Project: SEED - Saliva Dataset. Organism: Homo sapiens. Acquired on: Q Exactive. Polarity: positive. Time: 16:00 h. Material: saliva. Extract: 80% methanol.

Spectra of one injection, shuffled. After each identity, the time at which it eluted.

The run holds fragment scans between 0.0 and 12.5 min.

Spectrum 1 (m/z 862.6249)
252.2676=114 (C17H34N+)
264.2685=999 (C18H34N+)
265.2717=93
282.2780=112 (C18H36NO+)
520.5054=67
Call: C46H87NO13, [M+H]+: Hex2Cer 18:1;O2/16:0 or an isomer (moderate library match). Elutes at 562 s.

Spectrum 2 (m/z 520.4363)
57.0704=187 (C4H9+)
71.0859=55 (C5H11+)
129.8529=40
135.0449=41 (C8H7O2+)
149.0600=159 (C9H9O2+)
177.0546=999 (C10H9O3+)
178.0587=50
233.1172=90 (C14H17O3+)
340.6729=42
491.9649=46
Call: Likely formula C32H54O4 ([M+NH4]+, ion C32H58NO4+). Elutes at 603 s.

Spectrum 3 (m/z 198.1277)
74.0967=238
91.0542=999 (C7H7+)
100.0759=52
198.1273=156 (C14H16N+ (precursor))
Call: The ion is C14H16N+. Elutes at 546 s.

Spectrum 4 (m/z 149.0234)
65.0394=33 (C5H5+ loss of C3O3)
105.0335=40 (C7H5O+ loss of CO2)
107.0840=35
121.0283=164 (C7H5O2+ loss of CO)
135.8974=36
149.0233=999 (C8H5O3+ (precursor))
Call: The ion is C8H5O3+. Elutes at 582 s.

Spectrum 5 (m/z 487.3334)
263.0832=260 (C14H16O3P+)
319.1461=350 (C18H24O3P+)
375.2086=999 (C22H32O3P+)
376.2134=76
431.2690=260
432.2728=45
487.3341=48 (C30H48O3P+ (precursor))
Call: Likely formula C30H47O3P ([M+H]+, ion C30H48O3P+). Elutes at 555 s.
Chance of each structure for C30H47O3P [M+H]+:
  0.08 CCP(=O)(Oc1ccc(C(C)(C)C)cc1C(C)(C)C)Oc1ccc(C(C)(C)C)cc1C(C)(C)C (in silico)
  0.06 bis(2,4-ditert-butyl-6-methylphenyl) hydrogen phosphite, Cc1cc(C(C)(C)C)cc(C(C)(C)C)c1OP(O)Oc1c(C)cc(C(C)(C)C)cc1C(C)(C)C
  0.04 bis(2,4-ditert-butylphenyl) ethyl phosphite, CCOP(Oc1ccc(C(C)(C)C)cc1C(C)(C)C)Oc1ccc(C(C)(C)C)cc1C(C)(C)C
  0.04 bis(2,6-ditert-butyl-4-methylphenyl) hydrogen phosphite, Cc1cc(C(C)(C)C)c(OP(O)Oc2c(C(C)(C)C)cc(C)cc2C(C)(C)C)c(C(C)(C)C)c1
  0.78 not listed

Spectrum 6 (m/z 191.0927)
71.0490=51 (C4H7O+)
148.0874=218 (C8H10N3+ loss of HNCO)
149.0231=67
149.0823=308 (C7H9N4+ loss of C2H2O)
150.0656=189 (C7H8N3O+ loss of C2H3N)
150.1027=65
191.0933=999 (C9H11N4O+ (precursor))
Call: The ion is C9H11N4O+. Elutes at 564 s.

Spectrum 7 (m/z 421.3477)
95.0855=139 (C7H11+)
121.1014=133 (C9H13+)
135.1177=46 (C10H15+)
159.1169=47 (C12H15+)
173.1327=348 (C13H17+)
175.1481=154 (C13H19+)
191.1795=97 (C14H23+)
217.1587=999 (C15H21O+)
421.3426=127 (C30H45O+ (precursor))
Call: The ion is C30H45O+. Elutes at 560 s.

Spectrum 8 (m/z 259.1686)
57.0704=128 (C4H9+)
170.1853=83
188.0830=116 (C12H12O2+•)
203.1069=388 (C13H15O2+ loss of C4H8)
204.1110=73
259.1696=999 (C17H23O2+ (precursor))
Call: The ion is C17H23O2+. Elutes at 558 s.
Chance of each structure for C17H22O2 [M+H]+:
  0.14 6,8-ditert-butylchromen-2-one, CC(C)(C)c1cc(C(C)(C)C)c2oc(=O)ccc2c1
  0.04 6-butan-2-yl-7-methyl-4-propan-2-ylchromen-2-one, CCC(C)c1cc2c(C(C)C)cc(=O)oc2cc1C
  0.03 1-(5-butan-2-yl-1-benzofuran-2-yl)-2,2-dimethylpropan-1-one, CCC(C)c1ccc2oc(C(=O)C(C)(C)C)cc2c1
  0.79 not listed

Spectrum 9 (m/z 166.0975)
83.0605=140 (C4H7N2+ loss of C4H5NO)
84.0444=77 (C4H6NO+ loss of C4H6N2)
115.9642=112
124.0870=999 (C6H10N3+ loss of C2H2O)
125.0711=141 (C6H9N2O+ loss of C2H3N)
125.0822=280
148.0866=134 (C8H10N3+ loss of H2O)
149.0714=207 (C8H9N2O+ loss of NH3)
166.0974=633 (C8H12N3O+ (precursor))
Call: Likely formula C8H11N3O ([M+H]+, ion C8H12N3O+). Elutes at 567 s.
Chance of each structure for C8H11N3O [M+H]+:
  0.09 N-(2,5-dimethylpyrimidin-4-yl)acetamide, CC(=O)Nc1nc(C)ncc1C (in silico)
  0.04 CC(=O)Nc1cnc(C)nc1C (in silico)
  0.04 CC(=O)Nc1nc(C)cnc1C (in silico)
  0.83 not listed

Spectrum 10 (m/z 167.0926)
84.0444=59 (C4H6NO+ loss of C3H5N3)
124.0870=54 (C6H10N3+ loss of HNCO)
125.0822=999 (C5H9N4+ loss of C2H2O)
126.0662=271 (C5H8N3O+ loss of C2H3N)
167.0931=85 (C7H11N4O+ (precursor))
Call: The ion is C7H11N4O+. Elutes at 702 s.

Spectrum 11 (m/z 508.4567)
57.0704=266 (C4H9+)
71.0859=235 (C5H11+)
85.1013=196 (C6H13+)
89.0598=999
133.0859=487
177.1121=81
239.1495=121 (C10H23O6+)
491.4334=68
Call: Likely formula C28H58O6 ([M+NH4]+, ion C28H62NO6+). Elutes at 553 s.
Chance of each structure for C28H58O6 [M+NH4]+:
  0.49 2-[2-[2-[2-(2-octadecoxyethoxy)ethoxy]ethoxy]ethoxy]ethanol, CCCCCCCCCCCCCCCCCCOCCOCCOCCOCCOCCO
  0.51 not listed

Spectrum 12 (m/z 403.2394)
57.0703=240 (C4H9+)
75.9359=52
95.0491=71
235.0525=832 (C12H12O3P+)
291.1138=999 (C16H20O3P+)
347.1771=899 (C20H28O3P+ loss of C4H8)
348.1765=77
377.3987=69
Call: Likely formula C24H35O3P ([M+H]+, ion C24H36O3P+). Elutes at 548 s.
Chance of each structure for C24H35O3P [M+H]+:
  0.12 CC(C)(C)c1ccc(OP(O)Oc2ccc(C(C)(C)C)cc2C(C)(C)C)cc1
  0.09 CC(C)(C)c1ccc(OP(O)Oc2ccccc2C(C)(C)C)c(C(C)(C)C)c1
  0.04 CCCCOP(Oc1ccc(C(C)(C)C)cc1)Oc1ccc(C(C)(C)C)cc1 (in silico)
  0.75 not listed

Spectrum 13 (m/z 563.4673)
111.0443=41 (C6H7O2+)
153.0543=120 (C8H9O3+)
181.0493=79 (C9H9O4+)
191.1066=86 (C12H15O2+)
209.1173=999 (C12H17O3+)
237.1122=869 (C13H17O4+)
293.1740=96 (C17H25O4+)
Call: The ion is C35H63O5+. Elutes at 619 s.

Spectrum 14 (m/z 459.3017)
57.0704=244 (C4H9+)
235.0518=578 (C12H12O3P+)
291.1142=686 (C16H20O3P+)
292.1183=69
347.1772=999 (C20H28O3P+)
348.1801=88
403.2391=124 (C24H36O3P+ loss of C4H8)
Call: Likely formula C28H43O3P ([M+H]+, ion C28H44O3P+). Elutes at 547 s.
Chance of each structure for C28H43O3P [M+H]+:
  0.49 bis(2,4-ditert-butylphenyl) hydrogen phosphite, CC(C)(C)c1ccc(OP(O)Oc2ccc(C(C)(C)C)cc2C(C)(C)C)c(C(C)(C)C)c1
  0.03 bis(3,5-ditert-butylphenyl) hydrogen phosphite, CC(C)(C)c1cc(OP(O)Oc2cc(C(C)(C)C)cc(C(C)(C)C)c2)cc(C(C)(C)C)c1
  0.03 bis(3,4-ditert-butylphenyl) hydrogen phosphite, CC(C)(C)c1ccc(OP(O)Oc2ccc(C(C)(C)C)c(C(C)(C)C)c2)cc1C(C)(C)C
  0.45 not listed

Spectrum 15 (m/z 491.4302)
57.0703=226 (C4H9+)
71.0859=258 (C5H11+)
85.1014=173 (C6H13+)
89.0598=999
97.0199=46
129.0546=58 (C6H9O3+)
133.0862=391
177.1123=61
221.1244=43
230.7875=46
239.1493=47 (C10H23O6+)
296.8797=43
Call: Likely formula C28H58O6 ([M+H]+, ion C28H59O6+). Elutes at 553 s.
Chance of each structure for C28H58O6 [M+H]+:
  0.30 2-[2-[2-[2-(2-octadecoxyethoxy)ethoxy]ethoxy]ethoxy]ethanol, CCCCCCCCCCCCCCCCCCOCCOCCOCCOCCOCCO
  0.03 CCCCCCC(C)CCCCCCCCCCOCCOCCOCCOCCOCCO (in silico)
  0.67 not listed

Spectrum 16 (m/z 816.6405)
57.0704=170 (C4H9+)
71.0859=199 (C5H11+)
73.0651=78 (C4H9O+)
85.1012=156 (C6H13+)
87.0440=85 (C4H7O2+)
89.0597=999 (C4H9O2+)
117.0907=94 (C6H13O2+)
133.0859=508 (C6H13O3+)
177.1121=158 (C8H17O4+)
Call: Likely formula C42H86O13 ([M+NH4]+, ion C42H90NO13+). Class: Organooxygen compounds. Elutes at 545 s.
Chance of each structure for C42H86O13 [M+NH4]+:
  0.49 CCCCCCCCCCCCCCCCCCOCCOCCOCCOCCOCCOCCOCCOCCOCCOCCOCCOCCO
  0.51 not listed
